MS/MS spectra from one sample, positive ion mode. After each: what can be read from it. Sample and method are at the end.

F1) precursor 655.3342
318.2503: 228, 317.2473: 999 C21H33O2+, 300.2396: 247, 299.2363: 853 C21H31O+, 281.2259: 241 C21H29+, 149.1326: 149 C11H17+, 145.0498: 137 C6H9O4+, 141.0184: 197 C6H5O4+, 127.0391: 108 C6H7O3+, 109.0649: 336 C7H9O+, 97.0648: 405 C6H9O+, 97.0295: 76, 95.0855: 68 C7H11+, 85.0285: 204 C4H5O2+
Annotation: Ion C33H51O13+, likely [M+H]+ of C33H50O13; structure open. Likely class: Steroids and steroid derivatives. tR 3.4 min.

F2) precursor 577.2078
384.1584: 98, 383.1482: 285 C22H23O6+, 368.1305: 35, 351.1290: 75 C14H23O10+, 229.0887: 70, 178.0608: 97, 177.0547: 999 C10H9O3+, 167.0727: 80, 147.0458: 70, 145.0286: 400 C9H5O2+, 137.0615: 64, 117.0344: 30, 107.0500: 30, 81.0705: 37
Annotation: Composition C32H33O10+; not identified further. tR 4.4 min.

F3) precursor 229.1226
229.1223: 906 C15H17O2+ precursor, 187.0752: 154 C12H11O2+ (C3H6 lost), 173.0598: 133 C11H9O2+ (C4H8 lost), 157.1011: 105 C12H13+ (C3H4O2 lost), 149.0598: 484 C9H9O2+ (C6H8 lost), 143.0856: 359 C11H11+ (C4H6O2 lost), 136.0474: 85, 135.0440: 999 C8H7O2+ (C7H10 lost), 129.0700: 142 C10H9+, 109.1012: 100 C8H13+, 107.0855: 120 C8H11+, 105.0699: 179 C8H9+, 95.0855: 119 C7H11+, 91.0542: 131 C7H7+
Annotation: Composition C15H17O2+; not identified further. tR 4.1 min.

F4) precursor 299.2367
299.2362: 567 C21H31O+ precursor, 282.2296: 295, 281.2260: 999 C21H29+ (H2O lost), 225.1637: 208 C17H21+ (C4H10O lost), 189.1275: 211 C13H17O+, 171.1167: 206 C13H15+, 161.1325: 582 C12H17+, 159.1169: 308 C12H15+, 149.1326: 242 C11H17+, 147.1167: 264 C11H15+, 135.1168: 205 C10H15+, 131.0856: 242 C10H11+, 85.0649: 456 C5H9O+, 81.0700: 366 C6H9+
Annotation: Composition C21H31O+; not identified further. Likely class: Steroids and steroid derivatives. tR 3.6 min.

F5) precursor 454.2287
437.3497: 36, 413.2720: 45, 337.1905: 40, 244.1659: 51, 243.1590: 284 C13H23O4+, 177.0547: 114 C10H9O3+, 160.1072: 105, 159.1017: 999 C8H15O3+, 147.0459: 60, 131.0719: 41, 109.1025: 44, 103.0765: 54, 85.0650: 177 C5H9O+, 85.0293: 35
Annotation: Ion C19H36NO11+, likely [M+NH4]+ of C19H32O11; structure open. tR 3.6 min.

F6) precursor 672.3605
300.2397: 194, 299.2363: 757 C21H31O+, 282.2293: 251, 281.2259: 999 C21H29+, 189.1274: 134 C13H17O+, 163.0601: 135 C6H11O5+, 161.1325: 296 C12H17+, 149.1325: 232 C11H17+, 145.0495: 570 C6H9O4+, 141.0182: 639 C6H5O4+, 127.0390: 317 C6H7O3+, 97.0284: 219 C5H5O2+, 85.0649: 320 C5H9O+, 85.0285: 699 C4H5O2+
Annotation: Ion C33H54NO13+, likely [M+NH4]+ of C33H50O13; structure open. Likely class: Steroids and steroid derivatives. tR 3.6 min.

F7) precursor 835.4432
661.4362: 188, 660.4152: 386, 659.4137: 999 C36H60NaO9+, 576.5176: 139, 575.5063: 445, 361.0801: 112, 213.1308: 144, 203.0530: 220 C6H12NaO6+, 181.0516: 160, 177.0549: 296 C10H9O3+, 120.0454: 110, 109.1025: 148, 95.0858: 232 C7H11+, 81.0708: 186 C6H9+
Annotation: Ion C42H68NaO15+, likely [M+Na]+ of C42H68O15; structure open. tR 3.9 min.

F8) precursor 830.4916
457.3676: 340 C30H49O3+, 440.3596: 389, 439.3571: 999 C30H47O2+, 422.3503: 300, 421.3466: 832 C30H45O+, 205.0476: 387, 191.1431: 238 C13H19O+, 185.1325: 560 C14H17+, 145.0496: 743 C6H9O4+, 141.0183: 665 C6H5O4+, 127.1117: 372 C8H15O+, 127.0390: 310 C6H7O3+, 109.1011: 301 C8H13+, 85.0286: 728 C4H5O2+
Annotation: Ion C42H72NO15+, likely [M+NH4]+ of C42H68O15; structure open. Likely class: Steroids and steroid derivatives. tR 3.9 min.

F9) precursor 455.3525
455.3519: 853 C30H47O3+ precursor, 438.3446: 339, 437.3413: 917 C30H45O2+ (H2O lost), 201.1669: 391, 191.1459: 373, 187.1483: 398 C14H19+, 185.1326: 814 C14H17+, 173.1326: 411 C13H17+, 161.1348: 333, 147.1168: 331 C11H15+, 143.1068: 999 C8H15O2+, 125.0961: 521 C8H13O+, 107.0855: 371 C8H11+, 97.1012: 493 C7H13+
Annotation: Composition C30H47O3+; not identified further. tR 3.8 min.

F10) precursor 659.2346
416.1429: 76, 415.1388: 247 C22H23O8+, 385.1268: 75 C21H21O7+, 279.0856: 106 C14H15O6+, 235.0970: 107 C13H15O4+, 233.0807: 104 C13H13O4+, 221.0809: 74 C12H13O4+, 207.0656: 82 C11H11O4+, 182.0529: 88, 181.0496: 999 C9H9O4+, 177.0573: 71, 167.0704: 135 C9H11O3+, 147.0441: 68 C9H7O2+, 127.0390: 68 C6H7O3+
Annotation: Ion C33H39O14+, likely [M+H]+ of C33H38O14; structure open. Likely class: Furanoid lignans. tR 3.4 min.

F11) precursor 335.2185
335.2198: 999 C18H32NaO4+ precursor, 261.2246: 19, 149.1342: 37, 147.1186: 35, 135.1182: 51, 123.1176: 26 C9H15+, 121.1016: 54 C9H13+, 119.0870: 35, 109.1024: 61, 107.0855: 58 C8H11+, 95.0856: 113 C7H11+, 93.0707: 49 C7H9+, 81.0708: 109 C6H9+, 79.0550: 39 C6H7+
Annotation: Ion C18H32NaO4+, likely [M+Na]+ of C18H32O4; structure open. tR 4.8 min.

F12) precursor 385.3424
385.3429: 226 C22H45N2O3+ precursor, 323.3135: 31, 322.3104: 102 C21H40NO+ (CH5NO2 lost), 296.2940: 23, 286.1678: 18, 182.1175: 15, 147.1127: 68 C6H15N2O2+, 130.0863: 118 C6H12NO2+, 129.1021: 32, 95.0854: 26, 85.0842: 52, 84.0809: 999 C5H10N+, 81.0700: 34
Annotation: Ion C22H45N2O3+, likely [M+H]+ of C22H44N2O3; structure open. Likely class: Carboxylic acids and derivatives. tR 5.1 min.
Ranked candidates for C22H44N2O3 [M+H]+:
- 2-amino-6-(hexadecanoylamino)hexanoic acid, CCCCCCCCCCCCCCCC(=O)NCCCCC(N)C(=O)O: 0.18
- Lys-C16:0, CCCCCCCCCCCCCCCC(=O)NC(CCCCN)C(=O)O: 0.12
- other: 0.70

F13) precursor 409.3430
409.3427: 208 C24H45N2O3+ precursor, 393.3842: 83, 347.3150: 22, 346.3105: 90 C23H40NO+ (CH5NO2 lost), 323.3135: 37, 322.3101: 242, 147.1127: 58 C6H15N2O2+, 130.0863: 108 C6H12NO2+, 129.1022: 25 C6H13N2O+, 109.1014: 17 C8H13+, 95.0854: 16 C7H11+, 85.0842: 62, 84.0809: 999 C5H10N+, 81.0699: 17 C6H9+
Annotation: Level 3: C24H44N2O3 | [M+H]+ | FA 18:2 amide of lysine or isomer. The chain is known only by its carbons and double bonds. Compound class: N-acyl amide. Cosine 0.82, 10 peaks. tR 5.0 min.

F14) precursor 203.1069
203.1093: 154, 186.1024: 110, 185.0963: 499 C13H13O+ (H2O lost), 162.0076: 108, 160.1201: 167, 159.1170: 999 C12H15+ (CO2 lost), 157.1016: 438 C12H13+ (CH2O2 lost), 144.0935: 153 C11H12+•, 139.9821: 230, 131.0856: 334 C10H11+ (C3H4O2 lost), 117.0712: 99, 113.9638: 121, 105.0702: 163 C8H9+ (C5H6O2 lost), 84.9605: 81
Annotation: Composition C13H15O2+; not identified further. tR 4.0 min.

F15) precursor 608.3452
447.3519: 192, 435.2431: 222, 411.1442: 509 C16H26N3NaO6S+•, 410.3310: 215, 213.1306: 190 C12H21OS+, 207.0679: 442, 177.0573: 702, 162.0567: 445, 147.0443: 718 C9H7O2+, 146.0621: 605, 132.1037: 478, 127.0403: 207, 109.0294: 196 C6H5O2+, 86.0966: 999 C5H12N+
Annotation: Ion C28H51N5NaO6S+, likely [M+Na]+ of C28H51N5O6S; structure open. Another ion of the same compound would help confirm this. tR 3.5 min.

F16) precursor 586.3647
441.2534: 496 C21H37N4O4S+, 413.2588: 404 C20H37N4O3S+, 342.1851: 681 C16H28N3O3S+, 328.1746: 597 C16H26NO6+, 324.1744: 454 C16H26N3O2S+, 229.1008: 999, 213.1280: 425 C15H17O+, 211.1440: 972 C11H19N2O2+, 203.1212: 470 C9H19N2OS+, 201.1058: 740 C9H17N2OS+, 183.1495: 819 C10H19N2O+, 153.1023: 536 C8H13N2O+, 104.0529: 869 C4H10NS+, 86.0965: 459 C5H12N+
Annotation: Ion C28H52N5O6S+, likely [M+H]+ of C28H51N5O6S; structure open. tR 3.5 min.

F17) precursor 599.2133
387.1432: 64 C21H23O7+, 372.1158: 145, 371.1128: 540 C20H19O7+, 213.1275: 34, 191.0730: 54, 181.0496: 187 C9H9O4+, 179.0702: 47 C10H11O3+, 177.0910: 44 C11H13O2+, 162.0573: 32, 155.0721: 36, 148.0474: 100, 147.0441: 999 C9H7O2+, 119.0492: 77 C8H7O+, 91.0544: 41 C7H7+
Annotation: Ion C31H35O12+, likely [M+H]+ of C31H34O12; structure open. Another ion of the same compound would help confirm this. tR 3.6 min.

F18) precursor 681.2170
681.2181: 727 C33H38NaO14+ precursor, 664.2086: 402, 663.2053: 999 C33H36NaO13+ (H2O lost), 504.3026: 152, 457.1435: 294, 456.1395: 820, 441.1155: 143 C21H22NaO9+, 401.1224: 112, 257.0764: 112, 256.0705: 408 C13H13NaO4+•, 230.0548: 172 C11H11NaO4+•, 225.0523: 114 C12H10NaO3+, 205.0473: 369 C9H10NaO4+, 177.0548: 142 C10H9O3+
Annotation: Ion C33H38NaO14+, likely [M+Na]+ of C33H38O14; structure open. tR 3.3 min.

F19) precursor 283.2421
283.2417: 999 C21H31+ precursor, 201.1638: 183 C15H21+ (C6H10 lost), 187.1482: 247 C14H19+ (C7H12 lost), 173.1326: 187 C13H17+, 161.1327: 117 C12H17+, 159.1170: 279 C12H15+, 147.1169: 149 C11H15+, 145.1012: 95 C11H13+, 135.1169: 83 C10H15+, 133.1012: 110 C10H13+, 123.1168: 158 C9H15+, 97.1013: 163 C7H13+, 95.0856: 108 C7H11+, 81.0701: 114 C6H9+
Annotation: Composition C21H31+; not identified further. tR 3.3 min.
Ranked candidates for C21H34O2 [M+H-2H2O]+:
- C=CC1CCC2C3C(O)CC4CC(O)CCC4(C)C3CCC12C: 0.16
- C=CC1CCC2C3CCC4CC(O)CCC4(C)C3CC(O)C12C: 0.09
- other: 0.75

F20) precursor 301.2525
301.2521: 415 C21H33O+ precursor, 284.2448: 303, 283.2416: 999 C21H31+ (H2O lost), 257.2263: 221 C19H29+ (C2H4O lost), 215.0705: 234, 175.1484: 250 C13H19+, 173.1324: 237 C13H17+, 165.1275: 363 C11H17O+, 161.1326: 468 C12H17+, 159.1169: 262 C12H15+, 149.1325: 258 C11H17+, 147.1169: 398 C11H15+, 135.1169: 271 C10H15+, 81.0700: 241 C6H9+
Annotation: Composition C21H33O+; not identified further. Likely class: Steroids and steroid derivatives. tR 3.3 min.

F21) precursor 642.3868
301.2518: 151 C21H33O+, 284.2450: 256, 283.2416: 999 C21H31+, 257.2263: 133 C19H29+, 187.1482: 193 C14H19+, 175.1483: 111 C13H19+, 163.0602: 185 C6H11O5+, 161.1326: 134 C12H17+, 159.1170: 138 C12H15+, 147.1169: 106 C11H15+, 145.0496: 220 C6H9O4+, 127.0390: 286 C6H7O3+, 103.0390: 231 C4H7O3+, 85.0285: 182 C4H5O2+
Annotation: Ion C33H56NO11+, likely [M+NH4]+ of C33H52O11; structure open. Likely class: Steroids and steroid derivatives. tR 3.8 min.

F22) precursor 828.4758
456.3551: 349, 455.3518: 999 C30H47O3+, 438.3447: 169, 437.3414: 539 C30H45O2+, 201.1640: 92 C15H21+, 191.1428: 115 C13H19O+, 187.1510: 89, 185.1324: 305 C14H17+, 161.1325: 113 C12H17+, 145.0495: 199 C6H9O4+, 143.1068: 221 C8H15O2+, 141.0184: 204 C6H5O4+, 127.0390: 145 C6H7O3+, 85.0286: 262 C4H5O2+
Annotation: Ion C42H70NO15+, likely [M+NH4]+ of C42H66O15; structure open. tR 3.8 min.

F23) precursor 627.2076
226.0833: 157 C11H14O5+•, 225.0758: 235 C11H13O5+, 208.0732: 274 C11H12O4+•, 207.0656: 158 C11H11O4+, 192.0737: 141, 191.0702: 999 C11H11O3+, 181.0495: 521 C9H9O4+, 177.0547: 126 C10H9O3+, 165.0549: 135 C9H9O3+, 163.0751: 136 C10H11O2+, 151.0390: 235 C8H7O3+, 147.0442: 164 C9H7O2+, 137.0598: 138 C8H9O2+, 131.0492: 176 C9H7O+
Annotation: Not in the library, but it fragments like HDPP-syringaresinol (COc1cc(C(=O)C(CO)Oc2c(OC)cc(C3OCC4C(c5cc(OC)c(O)c(OC)c5)OCC34)cc2OC)cc(OC)c1O) offset by -16.0313 = -CH4. Formula C32H34O13, [M+H]+. The link is tentative. tR 3.7 min.

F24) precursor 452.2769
313.2639: 26, 312.2608: 267, 311.2574: 999 C19H35O3+, 149.1325: 28, 135.1168: 63 C10H15+, 123.1168: 26, 121.1012: 80 C9H13+, 109.1012: 41 C8H13+, 107.0855: 35, 97.1012: 66 C7H13+, 95.0856: 80 C7H11+, 93.0699: 33, 83.0857: 85 C6H11+, 81.0700: 89 C6H9+
Annotation: lysophosphatidylethanolamine; LPE 16:1; C21H42NO7P; [M+H]+. tR 4.9 min.

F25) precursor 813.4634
457.3672: 355 C30H49O3+, 440.3607: 390, 439.3568: 983 C30H47O2+, 422.3502: 422, 421.3466: 999 C30H45O+, 185.1326: 659 C14H17+, 177.0546: 994 C10H9O3+, 147.0440: 471 C9H7O2+, 145.0495: 531 C6H9O4+, 141.0184: 618 C6H5O4+, 127.1117: 607 C8H15O+, 127.0389: 376 C6H7O3+, 109.1013: 460 C8H13+, 85.0285: 776 C4H5O2+
Annotation: Ion C42H69O15+, likely [M+H]+ of C42H68O15; structure open. Likely class: Steroids and steroid derivatives. tR 3.9 min.

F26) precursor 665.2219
665.2202: 999 C33H38NaO13+ precursor, 635.2076: 40 C32H36NaO12+ (CH2O lost), 442.1497: 42, 441.1482: 301, 440.1442: 866 C22H25NaO8+•, 425.1202: 147 C21H22NaO8+, 402.1308: 37, 401.1201: 122 C19H22NaO8+, 371.1102: 47 C18H20NaO7+, 231.0665: 35, 217.0473: 39 C10H10NaO4+, 177.0546: 56 C10H9O3+, 162.0551: 40, 147.0443: 52 C9H7O2+
Annotation: Ion C33H38NaO13+, likely [M+Na]+ of C33H38O13; structure open. Likely class: Furanoid lignans. tR 3.6 min.
Ranked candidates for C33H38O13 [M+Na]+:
- HDPP-syringaresinol, COc1cc(C(=O)C(CO)Oc2c(OC)cc(C3OCC4C(c5cc(OC)c(O)c(OC)c5)OCC34)cc2OC)cc(OC)c1O (in silico): 0.23
- other: 0.77

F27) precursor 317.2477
317.2474: 999 C21H33O2+ precursor, 299.2365: 182 C21H31O+ (H2O lost), 281.2267: 113 C21H29+ (2 H2O lost), 273.2208: 65 C19H29O+ (C2H4O lost), 177.1272: 67 C12H17O+, 146.0600: 74, 121.1014: 67 C9H13+, 110.0683: 79, 109.0649: 825 C7H9O+, 107.0856: 55 C8H11+, 98.0682: 70, 97.0649: 939 C6H9O+, 95.0856: 89 C7H11+, 81.0701: 62 C6H9+
Annotation: Composition C21H33O2+; not identified further. Likely class: Steroids and steroid derivatives. tR 3.4 min.

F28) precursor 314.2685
296.2571: 546 C18H34NO2+ (H2O lost), 283.0963: 786, 279.2310: 864 C18H31O2+ (H2O + NH3 lost), 261.2208: 306 C18H29O+ (2 H2O + NH3 lost), 147.1187: 372, 135.1168: 400 C10H15+, 123.1168: 383 C9H15+, 121.1011: 680 C9H13+, 109.1012: 552 C8H13+, 107.0856: 425 C8H11+, 97.1011: 305 C7H13+, 95.0855: 999 C7H11+, 93.0700: 517 C7H9+, 81.0701: 961 C6H9+
Annotation: Composition C18H36NO3+; not identified further. tR 4.9 min.

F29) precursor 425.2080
425.2059: 43 C24H29N2O5+ precursor, 280.1729: 50, 279.1699: 249 C15H23N2O3+, 250.1632: 49, 249.1596: 316 C14H21N2O2+, 219.1494: 90 C13H19N2O+, 180.1020: 77 C10H14NO2+, 178.0581: 136, 177.0547: 999 C10H9O3+, 148.0476: 44, 147.0441: 390 C9H7O2+, 145.0285: 231 C9H5O2+, 120.0808: 212 C8H10N+, 86.0965: 42 C5H12N+
Annotation: Ion C24H29N2O5+, likely [M+H]+ of C24H28N2O5; structure open. Likely class: Cinnamic acids and derivatives. tR 3.3 min.
Ranked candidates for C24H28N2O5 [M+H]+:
- COc1cc(C=CC(=O)NCCCCCNC(=O)C=Cc2ccc(O)cc2)ccc1O (in silico): 0.22
- other: 0.78

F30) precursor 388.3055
370.2939: 76 C21H40NO4+ (H2O lost), 352.2848: 67 C21H38NO3+ (2 H2O lost), 342.3002: 62 C20H40NO3+ (CH2O2 lost), 324.2896: 129 C20H38NO2+ (CH2O2 + H2O lost), 300.2945: 56, 282.2789: 115 C18H36NO+, 265.2570: 59, 132.0656: 999 C5H10NO3+, 130.0516: 106, 116.1071: 204 C6H14NO+, 95.0856: 81 C7H11+, 88.0403: 80 C3H6NO2+, 86.0601: 356 C4H8NO+, 81.0700: 69 C6H9+
Annotation: Ion C21H42NO5+, likely [M+H]+ of C21H41NO5; structure open. tR 4.9 min.

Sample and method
Source: Zea mays with Bacillus subtilis
Instrument: Q-Exactive
Preparation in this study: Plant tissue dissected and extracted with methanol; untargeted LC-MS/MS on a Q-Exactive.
Treatment: Bacillus subtilis inoculation
Material: corn plant tissue
Extract: methanol
Title: Corn-Bacillus Interaction V
MassIVE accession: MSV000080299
